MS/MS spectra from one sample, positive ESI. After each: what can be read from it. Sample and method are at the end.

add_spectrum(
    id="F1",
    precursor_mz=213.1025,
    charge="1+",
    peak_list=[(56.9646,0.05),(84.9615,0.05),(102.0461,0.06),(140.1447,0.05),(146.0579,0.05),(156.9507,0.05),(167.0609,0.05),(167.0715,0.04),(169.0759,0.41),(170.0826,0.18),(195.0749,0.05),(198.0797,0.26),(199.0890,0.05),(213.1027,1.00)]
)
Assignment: Ion C13H13N2O+, likely [M+H]+ of C13H12N2O; structure open. Estimated probability 0.91. RT = 16.2 min.
Peak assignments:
- 102.0461 C8H6+•
- 167.0609 C11H7N2+ (C2H6O lost)
- 169.0759 C11H9N2+ (C2H4O lost)
- 198.0797 C12H10N2O+•
- 213.1027 precursor
Candidates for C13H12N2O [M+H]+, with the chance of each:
- 7-methoxy-1-methyl-2H-pyrido[3,4-b]indole, COc1ccc2c3cc[nH]c(C)c-3nc2c1 11%
- Harmine, COc1ccc2c(c1)[nH]c1c(C)nccc12 10%
- 6-Methoxyharman, COc1ccc2[nH]c3c(C)nccc3c2c1 10%
- COc1ccc2nc3c(C)[nH]ccc-3c2c1 (in silico) 3%
- something else 66%

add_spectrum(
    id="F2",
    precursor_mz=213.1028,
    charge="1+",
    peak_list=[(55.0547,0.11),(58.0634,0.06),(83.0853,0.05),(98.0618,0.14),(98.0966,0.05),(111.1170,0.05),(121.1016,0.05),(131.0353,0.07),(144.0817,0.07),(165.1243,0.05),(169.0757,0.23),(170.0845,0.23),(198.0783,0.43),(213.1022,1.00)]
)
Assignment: The ion is C13H13N2O+. Estimated probability 0.99. RT = 16.2 min.
Peak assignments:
- 55.0547 C4H7+
- 144.0817 C10H10N+ (C3H3NO lost)
- 169.0757 C11H9N2+ (C2H4O lost)
- 170.0845 C11H10N2+•
- 198.0783 C12H10N2O+•
- 213.1022 precursor
Candidates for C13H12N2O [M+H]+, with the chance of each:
- Harmine, COc1ccc2c(c1)[nH]c1c(C)nccc12 34%
- 6-Methoxyharman, COc1ccc2[nH]c3c(C)nccc3c2c1 11%
- something else 55%

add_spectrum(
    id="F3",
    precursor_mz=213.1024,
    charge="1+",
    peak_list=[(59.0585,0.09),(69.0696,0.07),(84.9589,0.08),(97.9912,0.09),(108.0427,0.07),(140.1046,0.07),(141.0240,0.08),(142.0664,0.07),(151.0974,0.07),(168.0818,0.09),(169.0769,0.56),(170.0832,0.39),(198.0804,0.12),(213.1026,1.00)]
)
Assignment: Ion C13H13N2O+, likely [M+H]+ of C13H12N2O; structure open. Estimated probability 0.93. RT = 16.3 min.
Peak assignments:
- 69.0696 C5H9+
- 168.0818 C12H10N+ (CH3NO lost)
- 169.0769 C11H9N2+ (C2H4O lost)
- 170.0832 C11H10N2+•
- 213.1026 precursor
Candidates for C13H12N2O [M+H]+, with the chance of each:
- Harmine, COc1ccc2c(c1)[nH]c1c(C)nccc12 43%
- 6-Methoxyharman, COc1ccc2[nH]c3c(C)nccc3c2c1 13%
- 7-methoxy-1-methyl-2H-pyrido[3,4-b]indole, COc1ccc2c3cc[nH]c(C)c-3nc2c1 5%
- something else 39%

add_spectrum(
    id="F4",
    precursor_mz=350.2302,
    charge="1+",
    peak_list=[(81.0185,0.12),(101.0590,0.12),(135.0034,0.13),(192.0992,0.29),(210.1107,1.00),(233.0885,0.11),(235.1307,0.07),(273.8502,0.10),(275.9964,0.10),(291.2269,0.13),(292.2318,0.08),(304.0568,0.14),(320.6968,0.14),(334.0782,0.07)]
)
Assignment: The ion is C18H33NNaO4+. Estimated probability 0.95. RT = 16.3 min.
Peak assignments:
- 81.0185 CH5O4+
- 101.0590 C5H9O2+
- 192.0992 C9H15NNaO2+
- 210.1107 C9H17NNaO3+
- 235.1307 C12H20NaO3+

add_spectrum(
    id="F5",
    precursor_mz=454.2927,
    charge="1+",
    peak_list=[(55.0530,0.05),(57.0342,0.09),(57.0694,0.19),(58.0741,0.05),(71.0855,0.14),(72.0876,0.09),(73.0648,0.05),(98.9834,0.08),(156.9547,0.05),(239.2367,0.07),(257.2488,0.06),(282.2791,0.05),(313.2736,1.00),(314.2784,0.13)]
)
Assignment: LPE 16:0, C21H44NO7P, [M+H]+; lysophosphatidylethanolamine by its class-specific fragments. RT = 16.3 min.
Peak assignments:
- 57.0342 C3H5O+
- 57.0694 C4H9+
- 71.0855 C5H11+
- 73.0648 C4H9O+
- 98.9834 H4O4P+
- 239.2367 C16H31O+
- 282.2791 C18H36NO+
- 313.2736 C19H37O3+

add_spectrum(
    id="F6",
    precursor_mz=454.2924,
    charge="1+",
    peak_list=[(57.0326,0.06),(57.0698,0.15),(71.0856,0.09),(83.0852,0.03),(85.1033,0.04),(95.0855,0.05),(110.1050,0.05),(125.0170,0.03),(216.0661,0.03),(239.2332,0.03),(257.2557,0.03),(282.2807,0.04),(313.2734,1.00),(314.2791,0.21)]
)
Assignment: [M+H]+ of LPE 16:0, C21H44NO7P (rule-based lipid annotation). RT = 16.3 min.
Peak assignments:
- 57.0326 C3H5O+
- 57.0698 C4H9+
- 71.0856 C5H11+
- 95.0855 C7H11+
- 313.2734 C19H37O3+

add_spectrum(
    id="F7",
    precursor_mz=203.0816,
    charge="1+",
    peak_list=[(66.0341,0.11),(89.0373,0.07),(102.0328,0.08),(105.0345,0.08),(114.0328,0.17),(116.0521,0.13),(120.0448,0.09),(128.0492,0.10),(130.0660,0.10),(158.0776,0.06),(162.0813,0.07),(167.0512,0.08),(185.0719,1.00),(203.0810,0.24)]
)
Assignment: Ion C11H11N2O2+, likely [M+H]+ of C11H10N2O2; structure open. Estimated probability 0.92. RT = 16.3 min.
Peak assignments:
- 66.0341 C4H4N+
- 105.0345 C7H5O+ (C4H6N2O lost)
- 120.0448 C7H6NO+ (C4H5NO lost)
- 128.0492 C9H6N+ (C2H5NO2 lost)
- 130.0660 C9H8N+ (C2H3NO2 lost)
- 185.0719 C11H9N2O+ (H2O lost)
- 203.0810 precursor
Candidates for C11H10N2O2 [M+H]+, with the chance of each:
- Vasicinone, O=c1c2ccccc2nc2n1CCC2O 43%
- something else 57%

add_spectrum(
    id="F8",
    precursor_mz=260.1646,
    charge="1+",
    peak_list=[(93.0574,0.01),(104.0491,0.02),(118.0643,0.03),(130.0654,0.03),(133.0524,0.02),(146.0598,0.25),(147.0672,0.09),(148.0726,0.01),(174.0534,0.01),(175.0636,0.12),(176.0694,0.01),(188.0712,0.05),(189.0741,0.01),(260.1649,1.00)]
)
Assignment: Neutral formula C16H21NO2 ([M+H]+); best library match 2-heptyl-3-hydroxy-4(1H)-Quinolone, SMILES CCCCCCCc1[nH]c2ccccc2c(=O)c1O. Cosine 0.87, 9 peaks. RT = 16.3 min.
Peak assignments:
- 104.0491 C7H6N+
- 118.0643 C8H8N+
- 130.0654 C9H8N+
- 146.0598 C9H8NO+
- 147.0672 C9H9NO+•
- 175.0636 C10H9NO2+•
- 188.0712 C11H10NO2+ (*CCc1[nH]c2ccccc2c(=O)c1O)
- 260.1649 precursor

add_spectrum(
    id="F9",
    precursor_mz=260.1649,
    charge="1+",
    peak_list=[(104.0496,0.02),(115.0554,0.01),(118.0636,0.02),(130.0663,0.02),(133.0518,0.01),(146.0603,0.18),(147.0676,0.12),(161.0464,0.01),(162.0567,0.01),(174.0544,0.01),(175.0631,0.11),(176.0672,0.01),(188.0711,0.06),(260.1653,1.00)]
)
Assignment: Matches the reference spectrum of 2-heptyl-3-hydroxy-4(1H)-Quinolone. Formula C16H21NO2, ion [M+H]+, structure CCCCCCCc1[nH]c2ccccc2c(=O)c1O. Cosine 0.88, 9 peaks. RT = 16.3 min.
Peak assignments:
- 104.0496 C7H6N+
- 146.0603 C9H8NO+
- 147.0676 C9H9NO+•
- 174.0544 C10H8NO2+ (*Cc1[nH]c2ccccc2c(=O)c1O)
- 175.0631 C10H9NO2+•
- 188.0711 C11H10NO2+ (*CCc1[nH]c2ccccc2c(=O)c1O)
- 260.1653 precursor

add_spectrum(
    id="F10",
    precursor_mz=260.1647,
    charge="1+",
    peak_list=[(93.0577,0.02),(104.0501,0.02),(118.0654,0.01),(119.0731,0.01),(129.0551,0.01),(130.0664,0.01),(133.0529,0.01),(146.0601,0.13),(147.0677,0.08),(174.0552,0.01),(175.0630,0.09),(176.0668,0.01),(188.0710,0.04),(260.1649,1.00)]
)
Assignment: Putatively 2-heptyl-3-hydroxy-4(1H)-Quinolone (C16H21NO2, [M+H]+): CCCCCCCc1[nH]c2ccccc2c(=O)c1O. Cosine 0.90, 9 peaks. RT = 16.3 min.
Peak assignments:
- 93.0577 C6H7N+•
- 104.0501 C7H6N+
- 118.0654 C8H8N+
- 146.0601 C9H8NO+
- 147.0677 C9H9NO+•
- 174.0552 C10H8NO2+ (*Cc1[nH]c2ccccc2c(=O)c1O)
- 175.0630 C10H9NO2+•
- 188.0710 C11H10NO2+ (*CCc1[nH]c2ccccc2c(=O)c1O)
- 260.1649 precursor

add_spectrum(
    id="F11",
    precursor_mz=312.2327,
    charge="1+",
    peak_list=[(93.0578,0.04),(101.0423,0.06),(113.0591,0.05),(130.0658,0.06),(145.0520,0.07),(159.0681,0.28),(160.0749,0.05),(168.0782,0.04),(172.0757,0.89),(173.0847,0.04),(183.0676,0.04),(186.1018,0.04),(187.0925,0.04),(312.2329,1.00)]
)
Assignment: Ion C21H30NO+, likely [M+H]+ of C21H29NO; structure open. Class: Quinolines and derivatives. Estimated probability 0.96. RT = 16.4 min.
Peak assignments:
- 130.0658 C9H8N+
- 159.0681 C10H9NO+•
- 160.0749 C10H10NO+
- 172.0757 C11H10NO+
- 312.2329 precursor

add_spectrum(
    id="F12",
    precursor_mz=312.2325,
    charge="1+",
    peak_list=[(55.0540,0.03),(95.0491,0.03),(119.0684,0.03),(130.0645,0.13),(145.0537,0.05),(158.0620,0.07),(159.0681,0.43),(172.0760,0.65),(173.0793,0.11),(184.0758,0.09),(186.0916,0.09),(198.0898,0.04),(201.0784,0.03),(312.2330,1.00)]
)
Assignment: Ion C21H30NO+, likely [M+H]+ of C21H29NO; structure open. Class: Quinolines and derivatives. Estimated probability 0.91. RT = 16.4 min.
Peak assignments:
- 55.0540 C4H7+
- 95.0491 C6H7O+
- 130.0645 C9H8N+
- 159.0681 C10H9NO+•
- 172.0760 C11H10NO+
- 184.0758 C12H10NO+
- 186.0916 C12H12NO+
- 312.2330 precursor
Candidates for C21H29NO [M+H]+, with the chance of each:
- 2-(3'-(2'-hexylcyclopropyl)propyl)-4-hydroxyquinoline, CCCCCCC1CC1CCCc1cc(=O)c2ccccc2[nH]1 8%
- CCCCCCCCCC=CCc1cc(=O)c2ccccc2[nH]1 (in silico) 7%
- something else 85%

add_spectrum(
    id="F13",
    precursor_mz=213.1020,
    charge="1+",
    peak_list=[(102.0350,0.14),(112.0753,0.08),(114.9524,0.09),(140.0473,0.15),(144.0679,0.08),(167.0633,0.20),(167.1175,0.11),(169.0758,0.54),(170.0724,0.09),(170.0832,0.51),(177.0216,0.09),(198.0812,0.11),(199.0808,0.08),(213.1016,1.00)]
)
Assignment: Ion C13H13N2O+, likely [M+H]+ of C13H12N2O; structure open. Estimated probability 0.95. RT = 16.4 min.
Peak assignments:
- 144.0679 C9H8N2+•
- 169.0758 C11H9N2+ (C2H4O lost)
- 170.0724 C12H10O+•
- 170.0832 C11H10N2+•
- 213.1016 precursor
Candidates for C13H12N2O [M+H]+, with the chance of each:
- 6-Methoxyharman, COc1ccc2[nH]c3c(C)nccc3c2c1 30%
- Harmine, COc1ccc2c(c1)[nH]c1c(C)nccc12 15%
- something else 55%

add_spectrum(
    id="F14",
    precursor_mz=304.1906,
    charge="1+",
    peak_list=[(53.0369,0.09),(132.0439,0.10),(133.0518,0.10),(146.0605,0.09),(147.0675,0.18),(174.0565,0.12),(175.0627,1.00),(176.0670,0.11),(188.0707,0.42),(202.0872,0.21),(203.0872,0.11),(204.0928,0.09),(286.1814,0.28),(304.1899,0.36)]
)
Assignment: The ion is C18H26NO3+. Class: Quinolines and derivatives. Estimated probability 1.00. RT = 16.4 min.
Peak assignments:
- 132.0439 C8H6NO+
- 146.0605 C9H8NO+
- 147.0675 C9H9NO+•
- 175.0627 C10H9NO2+•
- 188.0707 C11H10NO2+
- 202.0872 C12H12NO2+
- 286.1814 C18H24NO2+ (H2O lost)
- 304.1899 precursor

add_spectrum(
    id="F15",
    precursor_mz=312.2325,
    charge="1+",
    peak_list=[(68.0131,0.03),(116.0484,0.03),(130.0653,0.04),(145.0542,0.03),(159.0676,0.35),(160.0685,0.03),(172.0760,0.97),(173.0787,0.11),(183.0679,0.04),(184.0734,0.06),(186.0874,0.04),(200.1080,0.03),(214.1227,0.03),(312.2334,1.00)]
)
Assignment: Ion C21H30NO+, likely [M+H]+ of C21H29NO; structure open. Estimated probability 0.91. RT = 16.4 min.
Peak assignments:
- 130.0653 C9H8N+
- 159.0676 C10H9NO+•
- 172.0760 C11H10NO+
- 312.2334 precursor
Candidates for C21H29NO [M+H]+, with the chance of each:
- 2-(3'-(2'-hexylcyclopropyl)propyl)-4-hydroxyquinoline, CCCCCCC1CC1CCCc1cc(=O)c2ccccc2[nH]1 8%
- CCCCCCCCCC=CCc1cc(=O)c2ccccc2[nH]1 (in silico) 7%
- something else 85%

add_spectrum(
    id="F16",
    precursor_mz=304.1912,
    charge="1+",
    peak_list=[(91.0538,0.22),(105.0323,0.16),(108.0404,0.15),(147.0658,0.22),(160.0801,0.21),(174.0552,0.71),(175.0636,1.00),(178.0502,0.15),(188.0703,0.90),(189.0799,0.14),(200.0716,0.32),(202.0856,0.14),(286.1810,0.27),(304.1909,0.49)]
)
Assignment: The ion is C18H26NO3+. Class: Quinolines and derivatives. Estimated probability 1.00. RT = 16.4 min.
Peak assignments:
- 91.0538 C7H7+
- 174.0552 C10H8NO2+
- 175.0636 C10H9NO2+•
- 178.0502 C9H8NO3+
- 188.0703 C11H10NO2+
- 202.0856 C12H12NO2+
- 286.1810 C18H24NO2+ (H2O lost)
- 304.1909 precursor

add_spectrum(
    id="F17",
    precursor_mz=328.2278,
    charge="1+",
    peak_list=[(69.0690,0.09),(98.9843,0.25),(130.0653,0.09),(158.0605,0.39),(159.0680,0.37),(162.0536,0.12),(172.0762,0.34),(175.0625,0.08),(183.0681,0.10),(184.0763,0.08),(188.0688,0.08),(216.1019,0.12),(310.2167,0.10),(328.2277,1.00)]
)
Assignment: Ion C21H30NO2+, likely [M+H]+ of C21H29NO2; structure open. Class: Quinolines and derivatives. Estimated probability 0.78. RT = 16.4 min.
Peak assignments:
- 69.0690 C5H9+
- 130.0653 C9H8N+
- 158.0605 C10H8NO+
- 159.0680 C10H9NO+•
- 172.0762 C11H10NO+
- 175.0625 C10H9NO2+•
- 183.0681 C12H9NO+•
- 184.0763 C12H10NO+
- 216.1019 C13H14NO2+
- 310.2167 C21H28NO+ (H2O lost)
- 328.2277 precursor
Candidates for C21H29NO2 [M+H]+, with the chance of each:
- CCCCCCCCCCC=Cc1cc(=O)c2ccccc2n1O (in silico) 6%
- 1-hydroxy-3-methyl-2-[(E)-undec-2-enyl]quinolin-4-one, CCCCCCCCC=CCc1c(C)c(=O)c2ccccc2n1O 5%
- something else 89%

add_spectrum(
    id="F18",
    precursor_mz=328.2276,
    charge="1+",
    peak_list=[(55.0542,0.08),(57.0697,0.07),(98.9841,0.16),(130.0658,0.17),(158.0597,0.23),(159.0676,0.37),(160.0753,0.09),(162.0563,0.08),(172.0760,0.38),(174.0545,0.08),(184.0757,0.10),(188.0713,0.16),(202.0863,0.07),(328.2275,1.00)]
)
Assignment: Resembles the [M+H]+ spectrum of a known compound (CCCCCC=CCc1c(C)c(O)c2ccccc2[n+]1[O-], m/z 286.1802); the precursor differs by +C3H6. Formula C21H29NO2, [M+H]+. The scaffold is a hypothesis. RT = 16.4 min.
Peak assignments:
- 130.0658 C9H8N+
- 158.0597 C10H8NO+
- 159.0676 C10H9NO+•
- 160.0753 C10H10NO+
- 172.0760 C11H10NO+
- 174.0545 C10H8NO2+
- 184.0757 C12H10NO+
- 188.0713 C11H10NO2+
- 202.0863 C12H12NO2+
- 328.2275 precursor

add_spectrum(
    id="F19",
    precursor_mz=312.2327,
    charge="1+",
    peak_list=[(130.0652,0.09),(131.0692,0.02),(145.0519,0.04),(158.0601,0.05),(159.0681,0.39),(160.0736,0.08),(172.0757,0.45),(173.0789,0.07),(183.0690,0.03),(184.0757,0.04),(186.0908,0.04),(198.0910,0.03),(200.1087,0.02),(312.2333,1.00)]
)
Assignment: Ion C21H30NO+, likely [M+H]+ of C21H29NO; structure open. Estimated probability 0.94. RT = 16.4 min.
Peak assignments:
- 130.0652 C9H8N+
- 158.0601 C10H8NO+
- 159.0681 C10H9NO+•
- 172.0757 C11H10NO+
- 184.0757 C12H10NO+
- 186.0908 C12H12NO+
- 198.0910 C13H12NO+
- 312.2333 precursor
Candidates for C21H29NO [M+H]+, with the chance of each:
- 2-(3'-(2'-hexylcyclopropyl)propyl)-4-hydroxyquinoline, CCCCCCC1CC1CCCc1cc(=O)c2ccccc2[nH]1 8%
- CCCCCCCCCC=CCc1cc(=O)c2ccccc2[nH]1 (in silico) 7%
- something else 85%

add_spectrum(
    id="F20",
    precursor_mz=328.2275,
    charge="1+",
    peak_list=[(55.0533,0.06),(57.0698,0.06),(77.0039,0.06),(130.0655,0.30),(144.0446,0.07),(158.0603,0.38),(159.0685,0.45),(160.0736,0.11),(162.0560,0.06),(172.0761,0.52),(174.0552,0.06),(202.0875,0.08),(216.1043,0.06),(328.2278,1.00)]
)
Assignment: Level 3: related to the [M+H]+ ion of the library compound, CCCCCC=CCc1c(C)c(O)c2ccccc2[n+]1[O-], with +C3H6 (+42.0470 Da). So [M+H]+ of C21H29NO2. The link is tentative. RT = 16.4 min.
Peak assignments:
- 130.0655 C9H8N+
- 144.0446 C9H6NO+
- 158.0603 C10H8NO+
- 159.0685 C10H9NO+•
- 162.0560 C9H8NO2+
- 172.0761 C11H10NO+
- 174.0552 C10H8NO2+
- 328.2278 precursor

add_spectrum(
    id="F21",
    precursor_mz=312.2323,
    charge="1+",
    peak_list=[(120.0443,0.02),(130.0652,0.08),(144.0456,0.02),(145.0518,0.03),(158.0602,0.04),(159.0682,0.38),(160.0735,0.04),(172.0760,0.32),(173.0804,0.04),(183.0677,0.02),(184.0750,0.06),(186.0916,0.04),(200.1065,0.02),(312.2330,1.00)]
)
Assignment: Ion C21H30NO+, likely [M+H]+ of C21H29NO; structure open. Class: Quinolines and derivatives. Estimated probability 0.94. RT = 16.4 min.
Peak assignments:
- 120.0443 C7H6NO+
- 130.0652 C9H8N+
- 158.0602 C10H8NO+
- 159.0682 C10H9NO+•
- 172.0760 C11H10NO+
- 184.0750 C12H10NO+
- 186.0916 C12H12NO+
- 200.1065 C13H14NO+
- 312.2330 precursor
Candidates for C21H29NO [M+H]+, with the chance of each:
- 2-(3'-(2'-hexylcyclopropyl)propyl)-4-hydroxyquinoline, CCCCCCC1CC1CCCc1cc(=O)c2ccccc2[nH]1 8%
- CCCCCCCCCC=CCc1cc(=O)c2ccccc2[nH]1 (in silico) 7%
- something else 85%

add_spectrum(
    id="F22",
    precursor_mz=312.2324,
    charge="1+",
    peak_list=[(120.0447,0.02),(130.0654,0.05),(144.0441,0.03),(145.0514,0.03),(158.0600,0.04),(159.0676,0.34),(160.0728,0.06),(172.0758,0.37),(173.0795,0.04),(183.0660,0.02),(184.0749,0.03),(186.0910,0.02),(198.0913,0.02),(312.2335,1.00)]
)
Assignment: Ion C21H30NO+, likely [M+H]+ of C21H29NO; structure open. Estimated probability 0.95. RT = 16.5 min.
Peak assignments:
- 120.0447 C7H6NO+
- 130.0654 C9H8N+
- 144.0441 C9H6NO+
- 158.0600 C10H8NO+
- 159.0676 C10H9NO+•
- 172.0758 C11H10NO+
- 184.0749 C12H10NO+
- 186.0910 C12H12NO+
- 198.0913 C13H12NO+
- 312.2335 precursor
Candidates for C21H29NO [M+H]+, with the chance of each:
- 2-(3'-(2'-hexylcyclopropyl)propyl)-4-hydroxyquinoline, CCCCCCC1CC1CCCc1cc(=O)c2ccccc2[nH]1 8%
- CCCCCCCCCC=CCc1cc(=O)c2ccccc2[nH]1 (in silico) 7%
- something else 85%

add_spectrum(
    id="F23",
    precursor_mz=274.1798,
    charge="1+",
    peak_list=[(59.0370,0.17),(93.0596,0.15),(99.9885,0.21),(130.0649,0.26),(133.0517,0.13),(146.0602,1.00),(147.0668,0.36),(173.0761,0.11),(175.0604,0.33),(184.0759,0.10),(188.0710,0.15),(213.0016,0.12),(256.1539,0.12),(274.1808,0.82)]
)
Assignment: Ion C17H24NO2+, likely [M+H]+ of C17H23NO2; structure open. Estimated probability 0.94. RT = 16.5 min.
Peak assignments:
- 130.0649 C9H8N+
- 133.0517 C8H7NO+•
- 146.0602 C9H8NO+
- 188.0710 C11H10NO2+ (C6H14 lost)
- 274.1808 precursor
Candidates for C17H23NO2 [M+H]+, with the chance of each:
- 3-hydroxy-2-octyl-1H-quinolin-4-one, CCCCCCCCc1nc2ccccc2c(O)c1O (in silico) 10%
- 4-hydroxy-3-octyl-1H-quinolin-2-one, CCCCCCCCc1c(O)c2ccccc2[nH]c1=O 4%
- 2-n-octyl-4-hydroxyquinoline N-oxide, CCCCCCCCc1cc(O)c2ccccc2[n+]1[O-] 3%
- something else 83%

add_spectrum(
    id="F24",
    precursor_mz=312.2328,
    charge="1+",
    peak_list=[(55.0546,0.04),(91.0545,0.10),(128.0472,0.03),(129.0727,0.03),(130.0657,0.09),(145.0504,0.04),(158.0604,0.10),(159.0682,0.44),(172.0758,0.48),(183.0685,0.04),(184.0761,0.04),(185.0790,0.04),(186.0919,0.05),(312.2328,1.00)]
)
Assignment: Ion C21H30NO+, likely [M+H]+ of C21H29NO; structure open. Class: Quinolines and derivatives. Estimated probability 0.91. RT = 16.5 min.
Peak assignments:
- 55.0546 C4H7+
- 91.0545 C7H7+
- 130.0657 C9H8N+
- 158.0604 C10H8NO+
- 159.0682 C10H9NO+•
- 172.0758 C11H10NO+
- 184.0761 C12H10NO+
- 186.0919 C12H12NO+
- 312.2328 precursor
Candidates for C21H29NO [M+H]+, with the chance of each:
- 2-(3'-(2'-hexylcyclopropyl)propyl)-4-hydroxyquinoline, CCCCCCC1CC1CCCc1cc(=O)c2ccccc2[nH]1 8%
- CCCCCCCCCC=CCc1cc(=O)c2ccccc2[nH]1 (in silico) 7%
- something else 85%

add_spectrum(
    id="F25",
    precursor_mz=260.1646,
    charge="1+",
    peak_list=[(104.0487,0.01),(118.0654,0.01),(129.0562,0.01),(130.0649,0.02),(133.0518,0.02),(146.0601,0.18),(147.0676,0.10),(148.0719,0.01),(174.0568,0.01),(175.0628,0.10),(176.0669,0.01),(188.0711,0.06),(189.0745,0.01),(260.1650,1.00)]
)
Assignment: C16H21NO2, seen as [M+H]+. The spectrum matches 2-heptyl-3-hydroxy-4(1H)-Quinolone, CCCCCCCc1[nH]c2ccccc2c(=O)c1O (MSI level 2). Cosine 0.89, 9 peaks. RT = 16.5 min.
Peak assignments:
- 104.0487 C7H6N+
- 118.0654 C8H8N+
- 130.0649 C9H8N+
- 146.0601 C9H8NO+
- 147.0676 C9H9NO+•
- 175.0628 C10H9NO2+•
- 188.0711 C11H10NO2+ (*CCc1[nH]c2ccccc2c(=O)c1O)
- 260.1650 precursor

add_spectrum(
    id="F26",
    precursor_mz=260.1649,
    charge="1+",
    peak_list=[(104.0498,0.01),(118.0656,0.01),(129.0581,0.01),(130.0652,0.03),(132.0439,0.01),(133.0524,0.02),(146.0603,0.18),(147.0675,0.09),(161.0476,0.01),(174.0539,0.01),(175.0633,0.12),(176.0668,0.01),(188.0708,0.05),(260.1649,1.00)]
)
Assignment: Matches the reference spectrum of 2-heptyl-3-hydroxy-4(1H)-Quinolone. Formula C16H21NO2, ion [M+H]+, structure CCCCCCCc1[nH]c2ccccc2c(=O)c1O. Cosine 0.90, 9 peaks. RT = 16.5 min.
Peak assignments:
- 104.0498 C7H6N+
- 118.0656 C8H8N+
- 130.0652 C9H8N+
- 146.0603 C9H8NO+
- 147.0675 C9H9NO+•
- 175.0633 C10H9NO2+•
- 188.0708 C11H10NO2+ (*CCc1[nH]c2ccccc2c(=O)c1O)
- 260.1649 precursor

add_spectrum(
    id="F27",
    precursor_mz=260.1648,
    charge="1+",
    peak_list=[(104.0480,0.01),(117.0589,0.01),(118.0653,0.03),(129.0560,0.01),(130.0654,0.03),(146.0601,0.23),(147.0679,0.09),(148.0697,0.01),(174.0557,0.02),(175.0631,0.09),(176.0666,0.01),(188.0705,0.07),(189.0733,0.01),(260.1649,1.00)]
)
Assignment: [M+H]+ of C16H21NO2. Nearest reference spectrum 2-heptyl-3-hydroxy-4(1H)-Quinolone, CCCCCCCc1[nH]c2ccccc2c(=O)c1O; the fit is partial, so an isomer is as likely. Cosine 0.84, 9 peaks. RT = 16.6 min.
Peak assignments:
- 118.0653 C8H8N+
- 130.0654 C9H8N+
- 146.0601 C9H8NO+
- 147.0679 C9H9NO+•
- 174.0557 C10H8NO2+ (C6H14 lost)
- 175.0631 C10H9NO2+•
- 188.0705 C11H10NO2+ (C5H12 lost)
- 260.1649 precursor

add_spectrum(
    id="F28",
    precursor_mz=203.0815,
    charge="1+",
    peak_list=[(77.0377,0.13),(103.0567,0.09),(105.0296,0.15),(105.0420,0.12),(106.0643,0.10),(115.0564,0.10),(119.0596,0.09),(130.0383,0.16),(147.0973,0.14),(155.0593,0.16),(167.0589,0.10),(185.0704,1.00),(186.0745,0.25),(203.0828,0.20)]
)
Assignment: Best structure, with high confidence: Vasicinone, O=c1c2ccccc2nc2n1CCC2O (C11H10N2O2, [M+H]+). Estimated probability 0.95. RT = 16.6 min.
Peak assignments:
- 77.0377 C6H5+ phenyl
- 106.0643 C7H8N+ (C4H3NO2 lost)
- 119.0596 C7H7N2+ (C4H4O2 lost)
- 185.0704 C11H9N2O+ (H2O lost)
- 203.0828 precursor
Candidates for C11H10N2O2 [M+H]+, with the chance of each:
- Vasicinone, O=c1c2ccccc2nc2n1CCC2O 95%
- something else 5%

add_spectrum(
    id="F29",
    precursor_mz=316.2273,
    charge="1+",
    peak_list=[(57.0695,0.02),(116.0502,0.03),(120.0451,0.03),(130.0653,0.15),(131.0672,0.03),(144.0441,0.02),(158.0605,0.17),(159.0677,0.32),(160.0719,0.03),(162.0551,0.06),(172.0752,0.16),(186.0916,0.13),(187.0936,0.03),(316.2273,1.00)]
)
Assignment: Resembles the [M+H]+ spectrum of 2-Nonylquinolin-4(1h)-One (CCCCCCCCCc1cc(=O)c2ccccc2[nH]1, m/z 272.2009); the precursor differs by +C2H4O. Ion C20H30NO2+, neutral C20H29NO2. Treat the relationship as a lead only. RT = 16.6 min.
Peak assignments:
- 116.0502 C8H6N+
- 120.0451 C7H6NO+
- 130.0653 C9H8N+
- 144.0441 C9H6NO+
- 158.0605 C10H8NO+
- 159.0677 C10H9NO+•
- 162.0551 C9H8NO2+
- 172.0752 C11H10NO+
- 186.0916 C12H12NO+
- 316.2273 precursor

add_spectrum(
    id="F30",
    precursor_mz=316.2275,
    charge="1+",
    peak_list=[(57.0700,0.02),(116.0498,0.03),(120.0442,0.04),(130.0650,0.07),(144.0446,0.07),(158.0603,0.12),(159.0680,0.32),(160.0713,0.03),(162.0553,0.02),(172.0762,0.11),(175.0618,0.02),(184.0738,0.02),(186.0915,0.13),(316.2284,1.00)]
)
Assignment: Ion C20H30NO2+, likely [M+H]+ of C20H29NO2; structure open. Estimated probability 0.99. RT = 16.7 min.
Peak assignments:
- 57.0700 C4H9+
- 116.0498 C8H6N+
- 120.0442 C7H6NO+
- 130.0650 C9H8N+
- 144.0446 C9H6NO+
- 158.0603 C10H8NO+
- 159.0680 C10H9NO+•
- 162.0553 C9H8NO2+
- 172.0762 C11H10NO+
- 186.0915 C12H12NO+
- 316.2284 precursor
Candidates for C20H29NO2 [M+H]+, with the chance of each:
- 1-hydroxy-2-undecylquinolin-4-one, CCCCCCCCCCCc1cc(=O)c2ccccc2n1O 46%
- something else 54%

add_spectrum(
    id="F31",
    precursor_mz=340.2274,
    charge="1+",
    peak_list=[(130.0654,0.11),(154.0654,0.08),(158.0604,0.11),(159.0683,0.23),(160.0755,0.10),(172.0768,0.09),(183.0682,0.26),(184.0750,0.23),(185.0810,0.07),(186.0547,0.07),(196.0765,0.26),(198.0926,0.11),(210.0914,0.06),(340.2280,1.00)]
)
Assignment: Level 4: C22H29NO2 | [M+H]+. RT = 16.7 min.
Peak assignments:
- 130.0654 C9H8N+
- 154.0654 C11H8N+
- 158.0604 C10H8NO+
- 159.0683 C10H9NO+•
- 160.0755 C10H10NO+
- 172.0768 C11H10NO+
- 183.0682 C12H9NO+•
- 184.0750 C12H10NO+
- 186.0547 C11H8NO2+
- 196.0765 C13H10NO+
- 210.0914 C14H12NO+
- 340.2280 precursor

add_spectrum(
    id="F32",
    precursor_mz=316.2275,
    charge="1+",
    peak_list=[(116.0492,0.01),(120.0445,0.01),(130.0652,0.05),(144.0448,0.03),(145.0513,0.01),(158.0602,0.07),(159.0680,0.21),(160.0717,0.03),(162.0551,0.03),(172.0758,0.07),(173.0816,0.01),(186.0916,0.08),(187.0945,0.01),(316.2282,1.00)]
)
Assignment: Ion C20H30NO2+, likely [M+H]+ of C20H29NO2; structure open. Class: Quinolines and derivatives. Estimated probability 0.97. RT = 16.7 min.
Peak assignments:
- 116.0492 C8H6N+
- 120.0445 C7H6NO+
- 130.0652 C9H8N+
- 144.0448 C9H6NO+
- 158.0602 C10H8NO+
- 159.0680 C10H9NO+•
- 162.0551 C9H8NO2+
- 172.0758 C11H10NO+
- 186.0916 C12H12NO+
- 316.2282 precursor
Candidates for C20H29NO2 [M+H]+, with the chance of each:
- CCCCCCCCCCCc1cc(O)c2ccccc2[n+]1[O-] (in silico) 13%
- something else 87%

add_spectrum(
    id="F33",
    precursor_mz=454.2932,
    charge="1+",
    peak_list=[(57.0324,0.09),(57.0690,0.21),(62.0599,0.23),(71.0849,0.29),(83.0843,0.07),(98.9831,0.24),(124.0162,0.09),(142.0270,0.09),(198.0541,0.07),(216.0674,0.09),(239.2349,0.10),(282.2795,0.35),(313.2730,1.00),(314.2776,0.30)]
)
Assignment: Fragments are those of a lysophosphatidylethanolamine. Mass fits LPE 16:0, C21H44NO7P, as [M+H]+. RT = 16.7 min.
Peak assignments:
- 57.0690 C4H9+
- 62.0599 C2H8NO+
- 71.0849 C5H11+
- 124.0162 C2H7NO3P+
- 142.0270 C2H9NO4P+
- 282.2795 C18H36NO+
- 313.2730 C19H37O3+

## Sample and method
Sample origin: Pseudomonas aeruginosa
Mass spectrometer: timsTOF Pro
Study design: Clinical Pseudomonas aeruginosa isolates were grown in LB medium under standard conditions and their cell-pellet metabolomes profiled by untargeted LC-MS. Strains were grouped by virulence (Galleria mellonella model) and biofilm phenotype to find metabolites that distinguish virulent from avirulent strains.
Strain: isolate F2030
Time: grown to OD600 about 2
Material: bacterial cell pellet
Medium: LB medium
Extract: methanol
Method: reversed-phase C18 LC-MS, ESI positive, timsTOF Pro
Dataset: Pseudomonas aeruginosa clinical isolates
